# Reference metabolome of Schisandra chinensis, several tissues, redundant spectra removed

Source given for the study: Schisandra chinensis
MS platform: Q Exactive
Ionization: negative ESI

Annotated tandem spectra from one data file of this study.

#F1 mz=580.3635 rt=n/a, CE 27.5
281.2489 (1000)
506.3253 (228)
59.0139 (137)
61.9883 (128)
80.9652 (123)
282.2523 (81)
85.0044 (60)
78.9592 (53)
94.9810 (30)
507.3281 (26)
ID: Ion formula C28H55NO9P-; adduct and structure open. Likely class: Glycerophospholipids. (p = 1.00).
Peak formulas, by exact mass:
  59.0139 = C2H3O2-
  78.9592 = O3P-
  281.2489 = C18H33O2-
  506.3253 = C25H49NO7P- loss of C3H6O2

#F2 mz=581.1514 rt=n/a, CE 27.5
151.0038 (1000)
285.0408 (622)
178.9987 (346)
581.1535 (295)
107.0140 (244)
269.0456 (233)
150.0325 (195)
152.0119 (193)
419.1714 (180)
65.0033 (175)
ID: C26H29O15-; most likely C26H30O15 as [M-H]-. No structure assigned. (p = 1.00).
Peak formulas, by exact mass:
  65.0033 = C4HO-
  150.0325 = C8H6O3-•
  152.0119 = C7H4O4-•
  269.0456 = C15H9O5-
  285.0408 = C15H9O6-
  419.1714 = C22H27O8-
  581.1535 = precursor

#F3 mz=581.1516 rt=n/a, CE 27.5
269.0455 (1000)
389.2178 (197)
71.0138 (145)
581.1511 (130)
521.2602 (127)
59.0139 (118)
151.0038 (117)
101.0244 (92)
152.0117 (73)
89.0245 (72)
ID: C26H29O15-; most likely C26H30O15 as [M-H]-. No structure assigned. (p = 0.99).
Peak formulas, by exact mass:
  59.0139 = C2H3O2-
  71.0138 = C3H3O2-
  89.0245 = C3H5O3-
  101.0244 = C4H5O3-
  269.0455 = C15H9O5-
  581.1511 = precursor

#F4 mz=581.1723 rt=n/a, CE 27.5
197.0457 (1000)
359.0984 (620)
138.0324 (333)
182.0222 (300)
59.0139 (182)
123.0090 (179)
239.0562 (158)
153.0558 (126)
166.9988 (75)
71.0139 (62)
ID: Ion formula C23H33O17-; adduct and structure open. Likely class: Tannins. (p = 0.98).
Peak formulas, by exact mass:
  59.0139 = C2H3O2-
  71.0139 = C3H3O2-
  138.0324 = C7H6O3-•
  153.0558 = C8H9O3-
  182.0222 = C8H6O5-•
  197.0457 = C9H9O5-
  239.0562 = C11H11O6-
  359.0984 = C15H19O10-

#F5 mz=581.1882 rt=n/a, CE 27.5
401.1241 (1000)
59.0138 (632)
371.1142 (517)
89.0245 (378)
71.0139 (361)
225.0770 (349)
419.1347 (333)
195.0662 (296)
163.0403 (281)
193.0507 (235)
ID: C27H33O14-; most likely C27H34O14 as [M-H]-. No structure assigned. (p = 0.99).
Peak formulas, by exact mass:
  59.0138 = C2H3O2-
  71.0139 = C3H3O2-
  89.0245 = C3H5O3-
  163.0403 = C9H7O3-
  193.0507 = C10H9O4-
  195.0662 = C10H11O4-
  225.0770 = C11H13O5-
  371.1142 = C20H19O7-
  401.1241 = C21H21O8-
  419.1347 = C21H23O9-

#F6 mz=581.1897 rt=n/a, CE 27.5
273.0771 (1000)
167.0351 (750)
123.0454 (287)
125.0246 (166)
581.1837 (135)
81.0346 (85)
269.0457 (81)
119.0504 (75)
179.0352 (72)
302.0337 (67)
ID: [M-H]- of C27H34O14. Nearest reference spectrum naringin dihydrochalcone, CC1OC(OC2C(Oc3cc(O)c(C(=O)CCc4ccc(O)cc4)c(O)c3)OC(CO)C(O)C2O)C(O)C(O)C1O; the fit is partial, so an isomer is as likely. Compound class: Flavonoids.
Peak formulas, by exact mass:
  81.0346 = C5H5O-
  119.0504 = C8H7O-
  123.0454 = C7H7O2-
  125.0246 = C6H5O3-
  167.0351 = C8H7O4-
  179.0352 = C9H7O4-
  273.0771 = C15H13O5-
  581.1837 = precursor

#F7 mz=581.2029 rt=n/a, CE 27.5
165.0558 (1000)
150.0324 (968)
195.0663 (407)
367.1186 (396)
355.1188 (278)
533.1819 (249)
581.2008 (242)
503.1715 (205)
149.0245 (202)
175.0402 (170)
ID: C31H33O11-; most likely C31H34O11 as [M-H]-. No structure assigned. Likely class: 2-arylbenzofuran flavonoids. (p = 0.99).
Structure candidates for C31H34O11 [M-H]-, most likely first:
  buddlenol A, COc1cc(C(O)C(CO)Oc2c(OC)cc(C3Oc4c(OC)cc(C=CC=O)cc4C3CO)cc2OC)ccc1O (44%)
  something else (56%)
Peak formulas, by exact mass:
  149.0245 = C8H5O3-
  150.0324 = C8H6O3-•
  165.0558 = C9H9O3-
  175.0402 = C10H7O3-
  195.0663 = C10H11O4-
  355.1188 = C20H19O6-
  367.1186 = C21H19O6-
  503.1715 = C29H27O8- loss of C2H6O3
  533.1819 = C30H29O9- loss of CH4O2
  581.2008 = precursor

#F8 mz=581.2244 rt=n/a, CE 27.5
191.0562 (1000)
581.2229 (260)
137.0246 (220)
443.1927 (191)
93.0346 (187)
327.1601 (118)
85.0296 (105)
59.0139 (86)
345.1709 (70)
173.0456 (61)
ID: Ion formula C28H37O13-; adduct and structure open. (p = 0.99).
Peak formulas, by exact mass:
  59.0139 = C2H3O2-
  85.0296 = C4H5O2-
  93.0346 = C6H5O-
  137.0246 = C7H5O3-
  173.0456 = C7H9O5-
  191.0562 = C7H11O6-
  327.1601 = C20H23O4-
  345.1709 = C20H25O5-
  443.1927 = C21H31O10-
  581.2229 = precursor

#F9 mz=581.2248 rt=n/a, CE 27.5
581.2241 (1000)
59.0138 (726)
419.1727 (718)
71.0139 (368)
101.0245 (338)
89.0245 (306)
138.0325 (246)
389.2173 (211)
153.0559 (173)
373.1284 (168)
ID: Ion formula C28H37O13-; adduct and structure open. (p = 1.00).
Peak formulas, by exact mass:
  59.0138 = C2H3O2-
  71.0139 = C3H3O2-
  89.0245 = C3H5O3-
  101.0245 = C4H5O3-
  138.0325 = C7H6O3-•
  153.0559 = C8H9O3-
  419.1727 = C22H27O8-
  581.2241 = precursor

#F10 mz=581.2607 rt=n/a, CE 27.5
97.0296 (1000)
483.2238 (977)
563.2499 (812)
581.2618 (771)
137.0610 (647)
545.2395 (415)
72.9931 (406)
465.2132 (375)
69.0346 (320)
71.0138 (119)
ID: Ion formula C29H41O12-; adduct and structure open. (p = 1.00).
Peak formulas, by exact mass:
  69.0346 = C4H5O-
  71.0138 = C3H3O2-
  72.9931 = C2HO3-
  97.0296 = C5H5O2-
  137.0610 = C8H9O2-
  465.2132 = C24H33O9-
  483.2238 = C24H35O10- loss of C5H6O2
  545.2395 = C29H37O10- loss of 2 H2O
  563.2499 = C29H39O11- loss of H2O
  581.2618 = precursor

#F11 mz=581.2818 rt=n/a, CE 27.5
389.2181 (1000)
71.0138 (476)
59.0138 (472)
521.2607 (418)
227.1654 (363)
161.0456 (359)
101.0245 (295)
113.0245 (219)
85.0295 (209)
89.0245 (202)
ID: C26H45O14-; most likely C24H42O12 as [M+CH3COO]-. No structure assigned. (p = 0.93).
Peak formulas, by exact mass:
  59.0138 = C2H3O2-
  71.0138 = C3H3O2-
  85.0295 = C4H5O2-
  89.0245 = C3H5O3-
  101.0245 = C4H5O3-
  113.0245 = C5H5O3-
  161.0456 = C6H9O5-
  227.1654 = C13H23O3-
  389.2181 = C19H33O8-
  521.2607 = C24H41O12- loss of C2H4O2

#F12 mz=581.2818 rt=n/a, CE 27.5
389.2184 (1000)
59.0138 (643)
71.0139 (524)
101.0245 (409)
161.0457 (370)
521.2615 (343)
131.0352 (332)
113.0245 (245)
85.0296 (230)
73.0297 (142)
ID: Ion formula C26H45O14-; adduct and structure open. (p = 0.99).
Peak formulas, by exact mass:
  59.0138 = C2H3O2-
  71.0139 = C3H3O2-
  73.0297 = C3H5O2-
  85.0296 = C4H5O2-
  101.0245 = C4H5O3-
  113.0245 = C5H5O3-
  131.0352 = C5H7O4-
  161.0457 = C6H9O5-
  389.2184 = C19H33O8-
  521.2615 = C24H41O12- loss of C2H4O2

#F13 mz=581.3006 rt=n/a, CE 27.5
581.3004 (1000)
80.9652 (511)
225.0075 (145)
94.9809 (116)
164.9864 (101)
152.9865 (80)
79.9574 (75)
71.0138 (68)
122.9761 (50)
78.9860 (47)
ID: C27H49O11S-; most likely C27H50O11S as [M-H]-. No structure assigned. Likely class: Glycerolipids. (p = 0.99).
Peak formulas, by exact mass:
  71.0138 = C3H3O2-
  78.9860 = CH3O2S-
  80.9652 = HO3S-
  94.9809 = CH3O3S-
  122.9761 = C2H3O4S-
  152.9865 = C3H5O5S-
  164.9864 = C4H5O5S-
  225.0075 = C6H9O7S-
  581.3004 = precursor

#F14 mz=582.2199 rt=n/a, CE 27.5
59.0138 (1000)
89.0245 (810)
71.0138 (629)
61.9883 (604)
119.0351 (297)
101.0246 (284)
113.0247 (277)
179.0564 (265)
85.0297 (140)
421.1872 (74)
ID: Ion formula C27H36NO13-; adduct and structure open. (p = 0.94).
Peak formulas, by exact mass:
  59.0138 = C2H3O2-
  71.0138 = C3H3O2-
  85.0297 = C4H5O2-
  89.0245 = C3H5O3-
  101.0246 = C4H5O3-
  113.0247 = C5H5O3-
  119.0351 = C4H7O4-
  179.0564 = C6H11O6-
  421.1872 = C22H29O8-

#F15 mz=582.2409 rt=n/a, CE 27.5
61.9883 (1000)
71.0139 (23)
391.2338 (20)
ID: Precursor ion composition C24H40NO15-; no structure assigned.

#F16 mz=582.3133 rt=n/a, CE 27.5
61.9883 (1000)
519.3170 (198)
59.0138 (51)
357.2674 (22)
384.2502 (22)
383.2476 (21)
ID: Precursor ion composition C26H48NO13-; no structure assigned.
Peak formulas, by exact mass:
  59.0138 = C2H3O2-

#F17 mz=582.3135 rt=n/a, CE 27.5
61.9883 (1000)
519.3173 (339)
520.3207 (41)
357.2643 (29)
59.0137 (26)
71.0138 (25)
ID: Precursor ion composition C26H48NO13-; no structure assigned.

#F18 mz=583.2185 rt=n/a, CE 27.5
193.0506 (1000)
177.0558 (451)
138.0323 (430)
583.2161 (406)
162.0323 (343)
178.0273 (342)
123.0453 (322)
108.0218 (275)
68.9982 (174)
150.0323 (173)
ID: Formula only (level 4): C31H36O11, [M-H]-.
Peak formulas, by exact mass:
  68.9982 = C3HO2-
  108.0218 = C6H4O2-•
  123.0453 = C7H7O2-
  138.0323 = C7H6O3-•
  150.0323 = C8H6O3-•
  162.0323 = C9H6O3-•
  177.0558 = C10H9O3-
  178.0273 = C9H6O4-•
  193.0506 = C10H9O4-
  583.2161 = precursor

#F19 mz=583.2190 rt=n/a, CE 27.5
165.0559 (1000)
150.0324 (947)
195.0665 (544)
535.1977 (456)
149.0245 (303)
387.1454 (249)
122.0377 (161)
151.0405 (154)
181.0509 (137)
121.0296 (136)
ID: Ion formula C31H35O11-; adduct and structure open. Likely class: Furanoid lignans. (p = 0.99).
Peak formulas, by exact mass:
  121.0296 = C7H5O2-
  122.0377 = C7H6O2-•
  149.0245 = C8H5O3-
  150.0324 = C8H6O3-•
  151.0405 = C8H7O3-
  165.0559 = C9H9O3-
  181.0509 = C9H9O4-
  195.0665 = C10H11O4-
  387.1454 = C21H23O7-
  535.1977 = C30H31O9- loss of CH4O2

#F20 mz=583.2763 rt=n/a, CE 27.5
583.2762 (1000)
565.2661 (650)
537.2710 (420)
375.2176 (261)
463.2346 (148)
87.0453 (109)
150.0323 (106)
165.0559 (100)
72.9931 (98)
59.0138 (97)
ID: Ion formula C29H43O12-; adduct and structure open. (p = 0.99).
Peak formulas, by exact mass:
  59.0138 = C2H3O2-
  72.9931 = C2HO3-
  87.0453 = C4H7O2-
  150.0323 = C8H6O3-•
  165.0559 = C9H9O3-
  375.2176 = C22H31O5-
  463.2346 = C25H35O8-
  537.2710 = C28H41O10- loss of CH2O2
  565.2661 = C29H41O11- loss of H2O
  583.2762 = precursor

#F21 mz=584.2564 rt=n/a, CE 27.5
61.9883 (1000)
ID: Formula only (level 4): ion C24H42NO15-; adduct uncertain.

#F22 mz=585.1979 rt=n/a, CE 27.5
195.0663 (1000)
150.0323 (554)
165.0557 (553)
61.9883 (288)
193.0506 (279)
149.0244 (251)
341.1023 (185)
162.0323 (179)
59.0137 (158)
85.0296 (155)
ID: Ion formula C30H33O12-; adduct and structure open. Likely class: Furanoid lignans. (p = 0.99).
Peak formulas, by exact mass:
  59.0137 = C2H3O2-
  85.0296 = C4H5O2-
  149.0244 = C8H5O3-
  150.0323 = C8H6O3-•
  162.0323 = C9H6O3-•
  165.0557 = C9H9O3-
  193.0506 = C10H9O4-
  195.0663 = C10H11O4-

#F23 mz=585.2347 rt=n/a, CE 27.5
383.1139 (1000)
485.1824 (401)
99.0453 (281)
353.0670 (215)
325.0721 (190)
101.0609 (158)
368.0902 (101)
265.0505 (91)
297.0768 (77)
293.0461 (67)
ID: Best ion formula, uncertain: C31H37O11-. (p = 0.90).
Peak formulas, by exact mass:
  99.0453 = C5H7O2-
  101.0609 = C5H9O2-
  265.0505 = C16H9O4-
  293.0461 = C17H9O5-
  297.0768 = C17H13O5-
  325.0721 = C18H13O6-
  353.0670 = C19H13O7-
  368.0902 = C20H16O7-•
  383.1139 = C21H19O7-
  485.1824 = C26H29O9-

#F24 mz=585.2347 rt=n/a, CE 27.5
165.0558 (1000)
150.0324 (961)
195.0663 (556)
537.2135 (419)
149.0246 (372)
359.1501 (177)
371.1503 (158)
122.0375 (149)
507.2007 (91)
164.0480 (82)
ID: Ion formula C31H37O11-; adduct and structure open. (p = 0.98).
Peak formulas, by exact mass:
  122.0375 = C7H6O2-•
  149.0246 = C8H5O3-
  150.0324 = C8H6O3-•
  165.0558 = C9H9O3-
  195.0663 = C10H11O4-
  359.1501 = C20H23O6-
  371.1503 = C21H23O6-
  537.2135 = C30H33O9- loss of CH4O2

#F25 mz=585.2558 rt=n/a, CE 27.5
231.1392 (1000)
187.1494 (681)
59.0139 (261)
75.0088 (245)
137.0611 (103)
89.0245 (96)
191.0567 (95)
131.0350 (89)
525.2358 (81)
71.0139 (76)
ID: Ion formula C28H41O13-; adduct and structure open. (p = 0.97).
Peak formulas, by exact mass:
  59.0139 = C2H3O2-
  71.0139 = C3H3O2-
  75.0088 = C2H3O3-
  89.0245 = C3H5O3-
  131.0350 = C5H7O4-
  137.0611 = C8H9O2-
  187.1494 = C14H19-
  191.0567 = C7H11O6-
  231.1392 = C15H19O2-
  525.2358 = C26H37O11- loss of C2H4O2

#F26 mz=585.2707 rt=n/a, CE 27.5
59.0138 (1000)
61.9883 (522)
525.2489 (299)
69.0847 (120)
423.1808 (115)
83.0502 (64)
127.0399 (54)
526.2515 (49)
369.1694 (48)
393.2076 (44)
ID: Ion formula C32H41O10-; adduct and structure open. (p = 0.95).
Peak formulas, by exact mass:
  59.0138 = C2H3O2-
  83.0502 = C5H7O-
  127.0399 = C6H7O3-
  393.2076 = C25H29O4-
  423.1808 = C25H27O6-
  525.2489 = C30H37O8- loss of C2H4O2

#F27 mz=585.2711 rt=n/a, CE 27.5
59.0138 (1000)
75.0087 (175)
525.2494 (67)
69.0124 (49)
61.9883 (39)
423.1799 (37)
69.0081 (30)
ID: Ion formula C32H41O10-; adduct and structure open. (p = 0.95).
Peak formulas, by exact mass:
  59.0138 = C2H3O2-
  75.0087 = C2H3O3-
  525.2494 = C30H37O8- loss of C2H4O2

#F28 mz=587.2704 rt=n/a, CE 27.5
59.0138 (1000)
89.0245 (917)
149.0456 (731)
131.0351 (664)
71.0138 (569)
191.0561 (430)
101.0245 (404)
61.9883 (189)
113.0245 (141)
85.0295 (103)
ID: Ion formula C28H43O13-; adduct and structure open. Likely class: Prenol lipids. (p = 0.95).
Peak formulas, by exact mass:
  59.0138 = C2H3O2-
  71.0138 = C3H3O2-
  85.0295 = C4H5O2-
  89.0245 = C3H5O3-
  101.0245 = C4H5O3-
  113.0245 = C5H5O3-
  131.0351 = C5H7O4-
  149.0456 = C5H9O5-
  191.0561 = C7H11O6-

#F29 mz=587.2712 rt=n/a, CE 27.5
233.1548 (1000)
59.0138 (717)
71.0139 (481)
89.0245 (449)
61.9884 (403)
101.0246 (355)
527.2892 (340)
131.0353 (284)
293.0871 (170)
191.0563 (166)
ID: Ion formula C28H43O13-; adduct and structure open. (p = 0.98).
Peak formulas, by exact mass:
  59.0138 = C2H3O2-
  71.0139 = C3H3O2-
  89.0245 = C3H5O3-
  101.0246 = C4H5O3-
  131.0353 = C5H7O4-
  191.0563 = C7H11O6-
  233.1548 = C15H21O2-

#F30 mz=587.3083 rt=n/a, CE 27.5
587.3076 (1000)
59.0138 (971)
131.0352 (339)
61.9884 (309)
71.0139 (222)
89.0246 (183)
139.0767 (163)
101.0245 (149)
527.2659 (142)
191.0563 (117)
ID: Ion formula C29H47O12-; adduct and structure open. (p = 0.98).
Peak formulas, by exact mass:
  59.0138 = C2H3O2-
  71.0139 = C3H3O2-
  89.0246 = C3H5O3-
  101.0245 = C4H5O3-
  131.0352 = C5H7O4-
  139.0767 = C8H11O2-
  191.0563 = C7H11O6-
  587.3076 = precursor

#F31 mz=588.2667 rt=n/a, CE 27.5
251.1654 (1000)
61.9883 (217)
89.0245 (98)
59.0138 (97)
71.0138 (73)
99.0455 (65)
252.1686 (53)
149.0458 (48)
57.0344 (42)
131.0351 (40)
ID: Precursor ion composition C27H42NO13-; no structure assigned.
Peak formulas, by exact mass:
  57.0344 = C3H5O-
  59.0138 = C2H3O2-
  71.0138 = C3H3O2-
  89.0245 = C3H5O3-
  99.0455 = C5H7O2-
  131.0351 = C5H7O4-
  149.0458 = C5H9O5-
  251.1654 = C15H23O3-

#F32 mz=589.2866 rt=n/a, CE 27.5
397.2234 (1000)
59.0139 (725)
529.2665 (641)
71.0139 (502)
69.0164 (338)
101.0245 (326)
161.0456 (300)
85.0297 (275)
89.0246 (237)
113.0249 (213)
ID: Ion formula C28H45O13-; adduct and structure open. (p = 0.99).
Peak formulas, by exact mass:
  59.0139 = C2H3O2-
  71.0139 = C3H3O2-
  85.0297 = C4H5O2-
  89.0246 = C3H5O3-
  101.0245 = C4H5O3-
  113.0249 = C5H5O3-
  161.0456 = C6H9O5-
  397.2234 = C21H33O7-
  529.2665 = C26H41O11- loss of C2H4O2

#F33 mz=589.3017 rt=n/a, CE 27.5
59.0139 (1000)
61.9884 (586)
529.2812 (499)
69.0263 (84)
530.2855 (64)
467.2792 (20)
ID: Ion formula C32H45O10-; adduct and structure open. (p = 0.96).
Peak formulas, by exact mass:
  59.0139 = C2H3O2-
  529.2812 = C30H41O8- loss of C2H4O2

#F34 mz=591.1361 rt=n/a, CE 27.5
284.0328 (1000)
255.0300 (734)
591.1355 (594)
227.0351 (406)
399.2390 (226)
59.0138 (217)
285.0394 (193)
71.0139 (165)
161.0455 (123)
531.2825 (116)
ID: C27H27O15-; most likely C27H28O15 as [M-H]-. No structure assigned. (p = 0.96).
Peak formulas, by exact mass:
  59.0138 = C2H3O2-
  71.0139 = C3H3O2-
  161.0455 = C6H9O5-
  227.0351 = C13H7O4-
  284.0328 = C15H8O6-•
  591.1355 = precursor

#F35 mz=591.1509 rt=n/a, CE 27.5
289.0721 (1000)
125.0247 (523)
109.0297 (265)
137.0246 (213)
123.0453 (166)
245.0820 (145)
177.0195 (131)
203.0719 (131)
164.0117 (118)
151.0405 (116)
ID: C31H27O12-; most likely C31H28O12 as [M-H]-. No structure assigned. (p = 0.95).
Structure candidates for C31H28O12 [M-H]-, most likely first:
  8,8'-Methylenebiscatechin, Oc1ccc(C2Oc3c(Cc4c(O)cc(O)c5c4OC(c4ccc(O)c(O)c4)C(O)C5)c(O)cc(O)c3CC2O)cc1O (8%)
  Oc1ccc(C2Oc3cc(O)c(Cc4c(O)cc(O)c5c4OC(c4ccc(O)c(O)c4)C(O)C5)c(O)c3CC2O)cc1O (4%)
  Oc1ccc(C2Oc3cc(O)c(Cc4c(O)cc5c(c4O)CC(O)C(c4ccc(O)c(O)c4)O5)c(O)c3CC2O)cc1O (4%)
  something else (84%)
Peak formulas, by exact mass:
  109.0297 = C6H5O2-
  123.0453 = C7H7O2-
  125.0247 = C6H5O3-
  137.0246 = C7H5O3-
  151.0405 = C8H7O3-
  177.0195 = C9H5O4-
  203.0719 = C12H11O3-
  245.0820 = C14H13O4-
  289.0721 = C15H13O6-

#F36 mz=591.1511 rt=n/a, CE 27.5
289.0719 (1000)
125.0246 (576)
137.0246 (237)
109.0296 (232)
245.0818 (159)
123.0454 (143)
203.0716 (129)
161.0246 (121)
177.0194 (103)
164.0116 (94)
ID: C31H27O12-; most likely C31H28O12 as [M-H]-. No structure assigned. Likely class: Flavonoids. (p = 0.95).
Structure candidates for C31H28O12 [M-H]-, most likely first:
  8,8'-Methylenebiscatechin, Oc1ccc(C2Oc3c(Cc4c(O)cc(O)c5c4OC(c4ccc(O)c(O)c4)C(O)C5)c(O)cc(O)c3CC2O)cc1O (8%)
  Oc1ccc(C2Oc3cc(O)c(Cc4c(O)cc(O)c5c4OC(c4ccc(O)c(O)c4)C(O)C5)c(O)c3CC2O)cc1O (4%)
  Oc1ccc(C2Oc3cc(O)c(Cc4c(O)cc5c(c4O)CC(O)C(c4ccc(O)c(O)c4)O5)c(O)c3CC2O)cc1O (4%)
  something else (84%)
Peak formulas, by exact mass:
  109.0296 = C6H5O2-
  123.0454 = C7H7O2-
  125.0246 = C6H5O3-
  137.0246 = C7H5O3-
  161.0246 = C9H5O3-
  177.0194 = C9H5O4-
  203.0716 = C12H11O3-
  245.0818 = C14H13O4-
  289.0719 = C15H13O6-

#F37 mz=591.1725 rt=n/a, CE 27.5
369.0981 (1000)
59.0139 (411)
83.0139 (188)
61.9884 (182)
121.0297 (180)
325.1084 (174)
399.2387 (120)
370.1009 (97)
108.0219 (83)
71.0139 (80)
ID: Ion formula C28H31O14-; adduct and structure open. (p = 0.97).
Peak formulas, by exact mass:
  59.0139 = C2H3O2-
  71.0139 = C3H3O2-
  83.0139 = C4H3O2-
  121.0297 = C7H5O2-
  325.1084 = C19H17O5-
  369.0981 = C20H17O7-

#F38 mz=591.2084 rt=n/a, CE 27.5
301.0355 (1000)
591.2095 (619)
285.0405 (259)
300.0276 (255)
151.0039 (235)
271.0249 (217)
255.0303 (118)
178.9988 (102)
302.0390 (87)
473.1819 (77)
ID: C29H35O13-; most likely C29H36O13 as [M-H]-. No structure assigned. (p = 0.76).
Peak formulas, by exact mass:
  285.0405 = C15H9O6-
  300.0276 = C15H8O7-•
  301.0355 = C15H9O7-
  473.1819 = C25H29O9-
  591.2095 = precursor
